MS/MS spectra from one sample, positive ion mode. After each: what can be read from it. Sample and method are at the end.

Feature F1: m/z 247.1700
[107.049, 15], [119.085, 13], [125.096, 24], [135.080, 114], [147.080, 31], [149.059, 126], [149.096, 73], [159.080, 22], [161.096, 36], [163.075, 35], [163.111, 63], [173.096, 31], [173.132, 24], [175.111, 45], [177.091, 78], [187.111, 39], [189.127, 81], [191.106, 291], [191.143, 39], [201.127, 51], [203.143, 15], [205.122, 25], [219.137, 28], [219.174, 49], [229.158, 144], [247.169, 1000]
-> The ion is C16H23O2+. tR 10.3 min.
Fragment ions: 107.049 C7H7O+ | 119.085 C9H11+ | 125.096 C8H13O+ | 135.080 C9H11O+ | 147.080 C10H11O+ | 149.059 C9H9O2+ (C7H14 lost) | 149.096 C10H13O+ (C6H10O lost) | 159.080 C11H11O+ (C5H12O lost) | 161.096 C11H13O+ (C5H10O lost) | 163.075 C10H11O2+ (C6H12 lost) | 163.111 C11H15O+ (C5H8O lost) | 173.096 C12H13O+ (C4H10O lost) | 173.132 C13H17+ (C3H6O2 lost) | 175.111 C12H15O+ (C4H8O lost) | 177.091 C11H13O2+ (C5H10 lost) | 187.111 C13H15O+ (C3H8O lost) | 189.127 C13H17O+ (C3H6O lost) | 191.106 C12H15O2+ (C4H8 lost) | 191.143 C13H19O+ (C3H4O lost) | 201.127 C14H17O+ (C2H6O lost) | 203.143 C14H19O+ (C2H4O lost) | 205.122 C13H17O2+ (C3H6 lost) | 219.137 C14H19O2+ (C2H4 lost) | 219.174 C15H23O+ (CO lost) | 229.158 C16H21O+ (H2O lost) | 247.169 C16H23O2+ (precursor)

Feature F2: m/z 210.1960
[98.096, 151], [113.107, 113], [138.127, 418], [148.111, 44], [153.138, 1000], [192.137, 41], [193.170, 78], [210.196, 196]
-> Likely formula C12H23N3 ([M+H]+, ion C12H24N3+). tR 13.4 min.
Fragment ions: 98.096 C6H12N+ | 113.107 C6H13N2+ (C6H11N lost) | 138.127 C9H16N+ (C3H8N2 lost) | 153.138 C9H17N2+ (C3H7N lost) | 193.170 C12H21N2+ (NH3 lost) | 210.196 C12H24N3+ (precursor)

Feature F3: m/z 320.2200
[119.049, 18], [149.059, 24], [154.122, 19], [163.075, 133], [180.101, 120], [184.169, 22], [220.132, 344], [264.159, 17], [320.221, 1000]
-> Likely formula C19H29NO3 ([M+H]+, ion C19H30NO3+). Class: Benzene and substituted derivatives. tR 10.4 min.
Structure candidates for C19H29NO3 [M+H]+, most likely first: Cc1ccc(C(=O)OCCN2C(C)(C)CC(O)CC2(C)C)cc1 (in silico), p=15% | other, p=85%
Fragment ions: 119.049 C8H7O+ | 149.059 C9H9O2+ | 154.122 C9H16NO+ | 163.075 C10H11O2+ | 180.101 C10H14NO2+ | 184.169 C11H22NO+ | 220.132 C13H18NO2+ | 264.159 C15H22NO3+ (C4H8 lost) | 320.221 C19H30NO3+ (precursor)

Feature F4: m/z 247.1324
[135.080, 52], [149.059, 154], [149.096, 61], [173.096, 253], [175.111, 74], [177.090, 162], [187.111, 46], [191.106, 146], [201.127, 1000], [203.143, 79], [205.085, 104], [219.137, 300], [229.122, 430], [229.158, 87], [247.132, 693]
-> Likely formula C15H18O3 ([M+H]+, ion C15H19O3+). tR 9.0 min.
Structure candidates for C15H18O3 [M+H]+, most likely first: Leucodin, CC1=CC(=O)C2=C(C)CCC3C(C)C(=O)OC3C12, p=15% | Cc1cc(O)c(C)c2c1CCC1C(C)C(=O)OC21, p=4% | other, p=81%
Fragment ions: 135.080 C9H11O+ | 149.059 C9H9O2+ (C6H10O lost) | 149.096 C10H13O+ (C5H6O2 lost) | 173.096 C12H13O+ (C3H6O2 lost) | 175.111 C12H15O+ (C3H4O2 lost) | 177.090 C11H13O2+ (C4H6O lost) | 187.111 C13H15O+ (C2H4O2 lost) | 191.106 C12H15O2+ (C3H4O lost) | 201.127 C14H17O+ (CH2O2 lost) | 203.143 C14H19O+ (CO2 lost) | 205.085 C12H13O3+ (C3H6 lost) | 219.137 C14H19O2+ (CO lost) | 229.122 C15H17O2+ (H2O lost) | 247.132 C15H19O3+ (precursor)

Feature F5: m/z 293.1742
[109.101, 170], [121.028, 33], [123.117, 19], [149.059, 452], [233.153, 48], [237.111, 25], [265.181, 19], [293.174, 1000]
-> The ion is C17H25O4+. tR 12.9 min.
Fragment ions: 109.101 C8H13+ | 121.028 C7H5O2+ | 123.117 C9H15+ | 149.059 C9H9O2+ | 233.153 C15H21O2+ (C2H4O2 lost) | 237.111 C13H17O4+ (C4H8 lost) | 265.181 C16H25O3+ (CO lost) | 293.174 C17H25O4+ (precursor)

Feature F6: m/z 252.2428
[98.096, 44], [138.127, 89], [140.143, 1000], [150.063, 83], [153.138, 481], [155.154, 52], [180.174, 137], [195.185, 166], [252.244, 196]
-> Likely formula C15H29N3 ([M+H]+, ion C15H30N3+). tR 10.3 min.
Fragment ions: 98.096 C6H12N+ | 138.127 C9H16N+ | 140.143 C9H18N+ | 153.138 C9H17N2+ (C6H13N lost) | 155.154 C9H19N2+ (C6H11N lost) | 180.174 C12H22N+ (C3H8N2 lost) | 195.185 C12H23N2+ (C3H7N lost) | 252.244 C15H30N3+ (precursor)

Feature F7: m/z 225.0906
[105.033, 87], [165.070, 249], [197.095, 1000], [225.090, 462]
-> The ion is C15H13O2+. tR 9.3 min.
Fragment ions: 105.033 C7H5O+ | 165.070 C13H9+ (C2H4O2 lost) | 197.095 C14H13O+ (CO lost) | 225.090 C15H13O2+ (precursor)

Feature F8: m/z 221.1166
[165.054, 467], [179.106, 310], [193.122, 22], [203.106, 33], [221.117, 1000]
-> The ion is C13H17O3+. tR 12.1 min.
Fragment ions: 165.054 C9H9O3+ (C4H8 lost) | 179.106 C11H15O2+ (C2H2O lost) | 193.122 C12H17O2+ (CO lost) | 203.106 C13H15O2+ (H2O lost) | 221.117 C13H17O3+ (precursor)

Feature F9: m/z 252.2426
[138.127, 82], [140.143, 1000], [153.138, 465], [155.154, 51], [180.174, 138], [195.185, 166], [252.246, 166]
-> Likely formula C15H29N3 ([M+H]+, ion C15H30N3+). tR 11.4 min.
Fragment ions: 138.127 C9H16N+ | 140.143 C9H18N+ | 153.138 C9H17N2+ (C6H13N lost) | 155.154 C9H19N2+ (C6H11N lost) | 180.174 C12H22N+ (C3H8N2 lost) | 195.185 C12H23N2+ (C3H7N lost)

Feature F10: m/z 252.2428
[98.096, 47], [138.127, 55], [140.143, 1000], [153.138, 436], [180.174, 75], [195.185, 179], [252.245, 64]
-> Likely formula C15H29N3 ([M+H]+, ion C15H30N3+). tR 9.3 min.
Fragment ions: 98.096 C6H12N+ | 138.127 C9H16N+ | 140.143 C9H18N+ | 153.138 C9H17N2+ (C6H13N lost) | 180.174 C12H22N+ (C3H8N2 lost) | 195.185 C12H23N2+ (C3H7N lost) | 252.245 C15H30N3+ (precursor)

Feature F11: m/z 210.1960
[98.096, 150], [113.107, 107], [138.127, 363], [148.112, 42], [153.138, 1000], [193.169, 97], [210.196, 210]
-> Likely formula C12H23N3 ([M+H]+, ion C12H24N3+). tR 12.4 min.
Fragment ions: 98.096 C6H12N+ | 113.107 C6H13N2+ (C6H11N lost) | 138.127 C9H16N+ (C3H8N2 lost) | 153.138 C9H17N2+ (C3H7N lost) | 193.169 C12H21N2+ (NH3 lost) | 210.196 C12H24N3+ (precursor)

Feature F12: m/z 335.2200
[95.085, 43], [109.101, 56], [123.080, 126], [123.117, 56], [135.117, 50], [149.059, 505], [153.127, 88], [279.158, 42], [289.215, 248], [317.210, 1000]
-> Likely formula C20H30O4 ([M+H]+, ion C20H31O4+). tR 12.0 min.
Fragment ions: 95.085 C7H11+ | 109.101 C8H13+ | 123.080 C8H11O+ | 123.117 C9H15+ | 135.117 C10H15+ | 149.059 C9H9O2+ | 153.127 C10H17O+ | 279.158 C16H23O4+ (C4H8 lost) | 289.215 C19H29O2+ (CH2O2 lost) | 317.210 C20H29O3+ (H2O lost)

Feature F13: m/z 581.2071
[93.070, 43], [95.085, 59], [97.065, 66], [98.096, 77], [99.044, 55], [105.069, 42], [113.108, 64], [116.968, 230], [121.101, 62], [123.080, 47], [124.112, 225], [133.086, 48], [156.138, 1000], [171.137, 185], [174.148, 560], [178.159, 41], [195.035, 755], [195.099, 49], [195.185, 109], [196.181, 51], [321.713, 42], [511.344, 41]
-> Level 4: C32H31F3N2O3S | [M+H]+. tR 7.7 min.
Fragment ions: 93.070 C7H9+ | 95.085 C7H11+ | 97.065 C6H9O+ | 98.096 C6H12N+ | 99.044 C5H7O2+ | 105.069 C8H9+ | 113.108 C6H13N2+ | 116.968 C3FNOS+• | 124.112 C8H14N+ | 156.138 C9H18NO+ | 171.137 C10H19O2+ | 174.148 C9H20NO2+ | 195.185 C12H23N2+

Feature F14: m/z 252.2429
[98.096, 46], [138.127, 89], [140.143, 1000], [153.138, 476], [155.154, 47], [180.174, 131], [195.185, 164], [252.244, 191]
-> Likely formula C15H29N3 ([M+H]+, ion C15H30N3+). tR 12.4 min.
Fragment ions: 98.096 C6H12N+ | 138.127 C9H16N+ | 140.143 C9H18N+ | 153.138 C9H17N2+ (C6H13N lost) | 155.154 C9H19N2+ (C6H11N lost) | 180.174 C12H22N+ (C3H8N2 lost) | 195.185 C12H23N2+ (C3H7N lost) | 252.244 C15H30N3+ (precursor)

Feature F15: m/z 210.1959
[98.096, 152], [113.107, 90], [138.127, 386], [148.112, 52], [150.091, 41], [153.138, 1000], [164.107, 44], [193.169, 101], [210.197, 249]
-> The ion is C12H24N3+. tR 11.3 min.
Fragment ions: 98.096 C6H12N+ | 113.107 C6H13N2+ (C6H11N lost) | 138.127 C9H16N+ (C3H8N2 lost) | 153.138 C9H17N2+ (C3H7N lost) | 193.169 C12H21N2+ (NH3 lost) | 210.197 C12H24N3+ (precursor)

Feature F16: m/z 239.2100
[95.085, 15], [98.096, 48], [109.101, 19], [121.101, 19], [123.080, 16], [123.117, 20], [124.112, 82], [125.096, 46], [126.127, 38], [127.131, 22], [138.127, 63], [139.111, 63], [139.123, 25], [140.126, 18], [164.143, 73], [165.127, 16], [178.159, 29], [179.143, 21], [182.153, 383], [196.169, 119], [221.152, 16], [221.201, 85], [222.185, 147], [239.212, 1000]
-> Likely formula C14H26N2O ([M+H]+, ion C14H27N2O+). tR 10.4 min.
Fragment ions: 95.085 C7H11+ | 98.096 C6H12N+ | 109.101 C8H13+ | 121.101 C9H13+ | 123.080 C8H11O+ | 123.117 C9H15+ | 124.112 C8H14N+ | 125.096 C8H13O+ | 126.127 C8H16N+ | 138.127 C9H16N+ | 139.111 C9H15O+ | 139.123 C8H15N2+ | 164.143 C11H18N+ (C3H9NO lost) | 165.127 C11H17O+ (C3H10N2 lost) | 178.159 C12H20N+ (C2H7NO lost) | 179.143 C12H19O+ (C2H8N2 lost) | 182.153 C11H20NO+ (C3H7N lost) | 196.169 C12H22NO+ (C2H5N lost) | 221.201 C14H25N2+ (H2O lost) | 222.185 C14H24NO+ (NH3 lost) | 239.212 C14H27N2O+ (precursor)

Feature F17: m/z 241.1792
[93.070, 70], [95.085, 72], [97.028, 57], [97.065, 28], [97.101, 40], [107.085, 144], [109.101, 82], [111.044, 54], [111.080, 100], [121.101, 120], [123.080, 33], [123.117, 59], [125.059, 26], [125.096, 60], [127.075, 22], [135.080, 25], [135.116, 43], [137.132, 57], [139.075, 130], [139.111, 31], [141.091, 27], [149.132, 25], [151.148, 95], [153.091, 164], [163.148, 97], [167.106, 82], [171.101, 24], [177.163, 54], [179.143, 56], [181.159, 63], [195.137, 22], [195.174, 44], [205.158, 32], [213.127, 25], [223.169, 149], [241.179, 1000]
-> The ion is C14H25O3+. tR 9.1 min.
Fragment ions: 93.070 C7H9+ | 95.085 C7H11+ | 97.028 C5H5O2+ | 97.065 C6H9O+ | 97.101 C7H13+ | 107.085 C8H11+ | 109.101 C8H13+ | 111.044 C6H7O2+ | 111.080 C7H11O+ | 121.101 C9H13+ | 123.080 C8H11O+ | 123.117 C9H15+ | 125.059 C7H9O2+ | 125.096 C8H13O+ | 127.075 C7H11O2+ | 135.116 C10H15+ | 137.132 C10H17+ | 139.075 C8H11O2+ | 139.111 C9H15O+ | 141.091 C8H13O2+ | 149.132 C11H17+ (C3H8O3 lost) | 151.148 C11H19+ (C3H6O3 lost) | 153.091 C9H13O2+ (C5H12O lost) | 163.148 C12H19+ (C2H6O3 lost) | 167.106 C10H15O2+ (C4H10O lost) | 171.101 C9H15O3+ (C5H10 lost) | 177.163 C13H21+ (CH2O2 + H2O lost) | 179.143 C12H19O+ (C2H6O2 lost) | 181.159 C12H21O+ (C2H4O2 lost) | 195.137 C12H19O2+ (C2H6O lost) | 195.174 C13H23O+ (CH2O2 lost) | 205.158 C14H21O+ (2 H2O lost) | 223.169 C14H23O2+ (H2O lost) | 241.179 C14H25O3+ (precursor)

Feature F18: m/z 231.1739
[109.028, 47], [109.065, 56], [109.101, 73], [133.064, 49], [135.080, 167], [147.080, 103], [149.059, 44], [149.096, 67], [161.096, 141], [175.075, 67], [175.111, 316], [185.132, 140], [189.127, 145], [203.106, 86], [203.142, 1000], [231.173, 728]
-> The ion is C16H23O+. tR 9.6 min.
Fragment ions: 109.065 C7H9O+ | 109.101 C8H13+ | 133.064 C9H9O+ (C7H14 lost) | 135.080 C9H11O+ (C7H12 lost) | 147.080 C10H11O+ (C6H12 lost) | 149.096 C10H13O+ (C6H10 lost) | 161.096 C11H13O+ (C5H10 lost) | 175.111 C12H15O+ (C4H8 lost) | 185.132 C14H17+ (C2H6O lost) | 189.127 C13H17O+ (C3H6 lost) | 203.142 C14H19O+ (C2H4 lost) | 231.173 C16H23O+ (precursor)

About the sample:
Organism: Homo sapiens
Acquired on: LTQ Orbitrap Velos
Material: primary human airway epithelial cells
Method: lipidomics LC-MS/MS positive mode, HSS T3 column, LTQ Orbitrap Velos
Treatment: icMERS-CoV infection
Time: 36 h
Data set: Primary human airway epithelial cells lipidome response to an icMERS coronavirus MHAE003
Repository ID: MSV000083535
